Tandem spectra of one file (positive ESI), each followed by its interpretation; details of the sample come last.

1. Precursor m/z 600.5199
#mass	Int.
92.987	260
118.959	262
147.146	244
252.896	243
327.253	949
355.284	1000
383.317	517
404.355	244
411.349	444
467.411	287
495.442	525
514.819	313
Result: The ion is C35H70NO6+. Likely class: Glycerolipids. Eluted at 1116 s.
Peak assignments: m/z 327.253 C19H35O4+; m/z 355.284 C21H39O4+; m/z 467.411 C32H53NO+•; m/z 495.442 C31H59O4+

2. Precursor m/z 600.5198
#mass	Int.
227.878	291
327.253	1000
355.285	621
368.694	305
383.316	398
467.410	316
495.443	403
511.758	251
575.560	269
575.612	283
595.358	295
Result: The ion is C35H70NO6+. Likely class: Glycerolipids. Eluted at 1160 s.
Peak assignments: m/z 327.253 C19H35O4+; m/z 355.285 C21H39O4+; m/z 383.316 C23H43O4+; m/z 467.410 C29H55O4+; m/z 495.443 C34H57NO+•

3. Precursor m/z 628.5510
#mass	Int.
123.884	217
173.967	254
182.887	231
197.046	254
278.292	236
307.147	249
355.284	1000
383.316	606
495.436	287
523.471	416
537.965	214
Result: Likely formula C37H70O6 ([M+NH4]+, ion C37H74NO6+). Likely class: Glycerolipids. Eluted at 1165 s.
Peak assignments: m/z 355.284 C21H39O4+; m/z 383.316 C23H43O4+; m/z 523.471 C33H63O4+

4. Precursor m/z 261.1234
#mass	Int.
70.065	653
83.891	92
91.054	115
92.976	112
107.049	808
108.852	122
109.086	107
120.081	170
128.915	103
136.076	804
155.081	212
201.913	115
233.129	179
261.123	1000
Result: The ion is C14H17N2O3+. Eluted at 1200 s.
Peak assignments: m/z 70.065 C4H8N+; m/z 91.054 C7H7+; m/z 107.049 C7H7O+; m/z 120.081 C8H10N+; m/z 136.076 C8H10NO+; m/z 155.081 C7H11N2O2+; m/z 233.129 C13H17N2O2+; m/z 261.123 C14H17N2O3+ precursor

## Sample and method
Organism: Bifidobacterium longum
MS platform: Orbitrap Fusion Lumos
Preparation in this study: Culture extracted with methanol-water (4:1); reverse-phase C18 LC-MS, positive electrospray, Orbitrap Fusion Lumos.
Sample: method: C18 reverse phase, positive ESI, Orbitrap Fusion Lumos; material: culture; time: 8 hours; extract: methanol-water (4:1); treatment: GR-7 (bile salt hydrolase inhibitor) with cholic acid and deoxycholic acid
Data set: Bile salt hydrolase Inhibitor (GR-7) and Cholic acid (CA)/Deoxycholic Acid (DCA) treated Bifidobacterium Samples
